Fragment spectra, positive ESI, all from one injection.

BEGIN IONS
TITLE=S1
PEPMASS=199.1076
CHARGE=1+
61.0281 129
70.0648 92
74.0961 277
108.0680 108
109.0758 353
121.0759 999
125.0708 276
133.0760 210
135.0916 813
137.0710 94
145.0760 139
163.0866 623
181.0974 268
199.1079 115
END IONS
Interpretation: Likely formula C9H14N2O3 ([M+H]+, ion C9H15N2O3+). Likely class: Diazines. It comes off at 1.7 min.
Fragment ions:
- 199.1079 C9H15N2O3+ (precursor)
- 181.0974 C9H13N2O2+ (loss of H2O)
- 163.0866 C9H11N2O+ (loss of 2 H2O)
- 145.0760 C9H9N2+ (loss of 3 H2O)
- 137.0710 C7H9N2O+ (loss of C2H6O2)
- 135.0916 C8H11N2+ (loss of CH2O2 + H2O)
- 133.0760 C8H9N2+ (loss of CH6O3)
- 125.0708 C6H9N2O+ (loss of C3H6O2)
- 121.0759 C7H9N2+ (loss of C2H6O3)
- 109.0758 C6H9N2+ (loss of C3H6O3)
- 108.0680 C6H8N2+•
- 74.0961 C4H12N+
- 70.0648 C4H8N+
- 61.0281 C2H5O2+
Ranked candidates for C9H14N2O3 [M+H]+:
- 4-(6-methylpyrazin-2-yl)butane-1,2,3-triol, Cc1cncc(CC(O)C(O)CO)n1 0.16
- 2-Methyl-3-(2',3',4'-trihydroxybutyl)pyrazine, Cc1nccnc1CC(O)C(O)CO 0.13
- none of these 0.71

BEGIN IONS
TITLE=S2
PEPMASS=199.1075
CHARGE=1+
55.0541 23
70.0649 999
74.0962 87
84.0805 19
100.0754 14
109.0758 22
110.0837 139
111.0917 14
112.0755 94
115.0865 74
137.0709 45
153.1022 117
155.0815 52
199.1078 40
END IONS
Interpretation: Composition C9H15N2O3+; not identified further. It comes off at 1.3 min.
Fragment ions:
- 199.1078 C9H15N2O3+ (precursor)
- 155.0815 C7H11N2O2+ (loss of C2H4O)
- 153.1022 C8H13N2O+ (loss of CH2O2)
- 137.0709 C7H9N2O+ (loss of C2H6O2)
- 115.0865 C5H11N2O+ (loss of C4H4O2)
- 112.0755 C6H10NO+ (loss of C3H5NO2)
- 74.0962 C4H12N+
- 70.0649 C4H8N+
Ranked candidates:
- 2,5-Bis(acetylamino)pentanoic acid, CC(=O)NCCCC(NC(C)=O)C(=O)O as [M+H-H2O]+ 0.30
- 3-oxo-N-(2-oxopiperidin-3-yl)butanamide, CC(=O)CC(=O)NC1CCCNC1=O as [M+H]+ 0.05
- [(2S)-1-acetylpyrrolidine-2-carboximidoyl] acetate, CC(=O)OC(=N)C1CCCN1C(C)=O as [M+H]+ 0.04
- none of these 0.61

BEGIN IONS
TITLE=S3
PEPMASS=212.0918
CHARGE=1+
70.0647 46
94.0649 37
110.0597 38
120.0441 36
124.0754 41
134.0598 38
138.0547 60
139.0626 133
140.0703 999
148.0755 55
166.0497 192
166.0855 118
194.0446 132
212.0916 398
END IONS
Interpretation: Likely formula C10H13NO4 ([M+H]+, ion C10H14NO4+). It comes off at 1.6 min.
Fragment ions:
- 212.0916 C10H14NO4+ (precursor)
- 166.0855 C9H12NO2+ (loss of CH2O2)
- 166.0497 C8H8NO3+ (loss of C2H6O)
- 148.0755 C9H10NO+ (loss of CH2O2 + H2O)
- 140.0703 C7H10NO2+ (loss of C3H4O2)
- 139.0626 C7H9NO2+•
- 138.0547 C7H8NO2+ (loss of C3H6O2)
- 124.0754 C7H10NO+ (loss of C3H4O3)
- 70.0647 C4H8N+

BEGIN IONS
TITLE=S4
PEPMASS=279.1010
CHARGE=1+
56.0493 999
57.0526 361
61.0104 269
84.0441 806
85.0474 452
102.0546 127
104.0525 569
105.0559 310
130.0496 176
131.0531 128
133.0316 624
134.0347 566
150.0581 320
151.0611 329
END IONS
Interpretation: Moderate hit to gamma-Glutamylmethionine, CSCCC(NC(=O)CCC(N)C(=O)O)C(=O)O; C10H18N2O5S as [M+H]+. The formula is firmer than the structure. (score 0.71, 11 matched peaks). It comes off at 1.7 min.
Fragment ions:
- 150.0581 C5H12NO2S+
- 133.0316 C5H9O2S+
- 130.0496 C5H8NO3+
- 104.0525 C4H10NS+
- 102.0546 C4H8NO2+
- 84.0441 C4H6NO+
- 61.0104 C2H5S+
- 56.0493 C3H6N+

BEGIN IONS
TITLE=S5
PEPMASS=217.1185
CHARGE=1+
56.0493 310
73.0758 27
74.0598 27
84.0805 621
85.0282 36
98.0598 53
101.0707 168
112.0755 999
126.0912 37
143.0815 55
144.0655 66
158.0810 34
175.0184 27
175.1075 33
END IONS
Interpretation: Likely formula C9H16N2O4 ([M+H]+, ion C9H17N2O4+). Likely class: Carboxylic acids and derivatives. It comes off at 1.5 min.
Fragment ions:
- 144.0655 C6H10NO3+ (loss of C3H7NO)
- 143.0815 C6H11N2O2+ (loss of C3H6O2)
- 112.0755 C6H10NO+
- 101.0707 C4H9N2O+
- 98.0598 C5H8NO+
- 84.0805 C5H10N+
- 56.0493 C3H6N+
Ranked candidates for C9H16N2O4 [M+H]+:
- 2,5-Bis(acetylamino)pentanoic acid, CC(=O)NCCCC(NC(C)=O)C(=O)O 0.08
- CCC(=O)NCCC(NC(C)=O)C(=O)O (in silico) 0.03
- none of these 0.89

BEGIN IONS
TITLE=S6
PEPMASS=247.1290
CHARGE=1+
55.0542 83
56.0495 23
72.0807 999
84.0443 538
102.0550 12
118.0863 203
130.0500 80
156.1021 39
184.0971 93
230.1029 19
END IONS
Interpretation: Composition C10H19N2O5+; not identified further. It comes off at 1.7 min.
Fragment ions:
- 184.0971 C9H14NO3+ (loss of CH5NO2)
- 130.0500 C5H8NO3+
- 118.0863 C5H12NO2+
- 84.0443 C4H6NO+
- 72.0807 C4H10N+
- 55.0542 C4H7+

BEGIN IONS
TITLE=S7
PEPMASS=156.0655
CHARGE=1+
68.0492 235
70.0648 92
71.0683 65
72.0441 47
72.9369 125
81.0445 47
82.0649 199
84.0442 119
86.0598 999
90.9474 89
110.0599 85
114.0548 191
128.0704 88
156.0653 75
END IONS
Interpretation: Composition C7H10NO3+; not identified further. It comes off at 1.3 min.
Fragment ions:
- 156.0653 C7H10NO3+ (precursor)
- 128.0704 C6H10NO2+ (loss of CO)
- 114.0548 C5H8NO2+ (loss of C2H2O)
- 110.0599 C6H8NO+ (loss of CH2O2)
- 86.0598 C4H8NO+ (loss of C3H2O2)
- 84.0442 C4H6NO+ (loss of C3H4O2)
- 82.0649 C5H8N+ (loss of C2H2O3)
- 72.0441 C3H6NO+ (loss of C4H4O2)
- 70.0648 C4H8N+ (loss of C3H2O3)
- 68.0492 C4H6N+ (loss of C3H4O3)

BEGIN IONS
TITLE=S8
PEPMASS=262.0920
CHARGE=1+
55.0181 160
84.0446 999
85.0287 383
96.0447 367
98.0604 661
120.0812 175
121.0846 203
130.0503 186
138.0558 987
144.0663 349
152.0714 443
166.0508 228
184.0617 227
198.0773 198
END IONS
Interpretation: Composition C10H16NO7+; not identified further. It comes off at 1.5 min.
Fragment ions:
- 130.0503 C5H8NO3+
- 120.0812 C8H10N+
- 98.0604 C5H8NO+
- 96.0447 C5H6NO+
- 85.0287 C4H5O2+
- 84.0446 C4H6NO+
- 55.0181 C3H3O+

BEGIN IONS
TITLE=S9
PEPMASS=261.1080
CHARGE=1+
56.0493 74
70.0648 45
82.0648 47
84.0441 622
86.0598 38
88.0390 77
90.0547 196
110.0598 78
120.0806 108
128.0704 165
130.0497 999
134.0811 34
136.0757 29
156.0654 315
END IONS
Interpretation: Likely formula C10H16N2O6 ([M+H]+, ion C10H17N2O6+). It comes off at 1.3 min.
Fragment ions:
- 156.0654 C7H10NO3+
- 130.0497 C5H8NO3+
- 128.0704 C6H10NO2+
- 120.0806 C8H10N+
- 110.0598 C6H8NO+
- 90.0547 C3H8NO2+
- 88.0390 C3H6NO2+
- 84.0441 C4H6NO+
- 82.0648 C5H8N+
- 70.0648 C4H8N+
- 56.0493 C3H6N+
Ranked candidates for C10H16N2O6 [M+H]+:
- CC(=O)NC(CCC(=O)NC(C)C(=O)O)C(=O)O (in silico) 0.18
- none of these 0.82

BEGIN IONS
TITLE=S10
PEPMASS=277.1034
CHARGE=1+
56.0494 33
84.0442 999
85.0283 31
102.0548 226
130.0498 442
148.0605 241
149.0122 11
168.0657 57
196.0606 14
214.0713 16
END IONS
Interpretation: .gamma.-Glutamyl-L-glutamic Acid, C10H16N2O7, [M+H]+, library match (level 2). SMILES NC(CCC(=O)NC(CCC(=O)O)C(=O)O)C(=O)O. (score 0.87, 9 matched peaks). It comes off at 1.1 min.
Fragment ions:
- 214.0713 C9H12NO5+ (loss of CH5NO2)
- 196.0606 C9H10NO4+ (loss of CH7NO3)
- 168.0657 C8H10NO3+
- 148.0605 C5H10NO4+ (*NC(CCC(=O)O)C(=O)O)
- 130.0498 C5H8NO3+ (*C(=O)CCC(N)C(=O)O)
- 102.0548 C4H8NO2+ (*CCC(N)C(=O)O)
- 85.0283 C4H5O2+
- 84.0442 C4H6NO+
- 56.0494 C3H6N+

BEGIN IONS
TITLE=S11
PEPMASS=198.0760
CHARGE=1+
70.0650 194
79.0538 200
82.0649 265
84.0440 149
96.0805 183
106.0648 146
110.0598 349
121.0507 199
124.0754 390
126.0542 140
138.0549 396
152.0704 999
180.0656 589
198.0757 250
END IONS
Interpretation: Composition C9H12NO4+; not identified further. It comes off at 1.3 min.
Fragment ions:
- 198.0757 C9H12NO4+ (precursor)
- 180.0656 C9H10NO3+ (loss of H2O)
- 152.0704 C8H10NO2+ (loss of CH2O2)
- 138.0549 C7H8NO2+ (loss of C2H4O2)
- 126.0542 C6H8NO2+ (loss of C3H4O2)
- 124.0754 C7H10NO+ (loss of C2H2O3)
- 110.0598 C6H8NO+ (loss of C3H4O3)
- 106.0648 C7H8N+ (loss of C2H4O4)
- 96.0805 C6H10N+
- 84.0440 C4H6NO+
- 82.0649 C5H8N+
- 79.0538 C6H7+
- 70.0650 C4H8N+

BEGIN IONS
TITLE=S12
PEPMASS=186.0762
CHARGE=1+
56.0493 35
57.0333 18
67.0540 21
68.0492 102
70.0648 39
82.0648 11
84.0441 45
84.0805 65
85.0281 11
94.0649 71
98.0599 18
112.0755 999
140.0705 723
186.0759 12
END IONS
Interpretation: Likely formula C8H11NO4 ([M+H]+, ion C8H12NO4+). It comes off at 1.4 min.
Fragment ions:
- 186.0759 C8H12NO4+ (precursor)
- 140.0705 C7H10NO2+ (loss of CH2O2)
- 112.0755 C6H10NO+ (loss of C2H2O3)
- 94.0649 C6H8N+ (loss of C2H4O4)
- 84.0805 C5H10N+
- 84.0441 C4H6NO+
- 68.0492 C4H6N+
Ranked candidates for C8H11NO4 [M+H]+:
- CC(=O)CN1C(=O)CCC1C(=O)O (in silico) 0.09
- 1-(2-oxopropanoyl)pyrrolidine-2-carboxylic acid, CC(=O)C(=O)N1CCCC1C(=O)O 0.05
- none of these 0.86

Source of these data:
Sample origin: Amycolatopsis japonicum
Mass spectrometer: Orbitrap ID-X
Study design: Spatial metabolomics of Amycolatopsis japonicum on agar plates interacting with different soil bacterial strains. The design compares a strain with a deletion of the EDDS biosynthesis gene with a strain of Sp44 as interaction partners, sampled at several positions on the plate.
Preparation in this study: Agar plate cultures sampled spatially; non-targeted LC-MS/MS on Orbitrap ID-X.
Setting: agar plate
Genotype: EDDS gene deletion mutant
Project: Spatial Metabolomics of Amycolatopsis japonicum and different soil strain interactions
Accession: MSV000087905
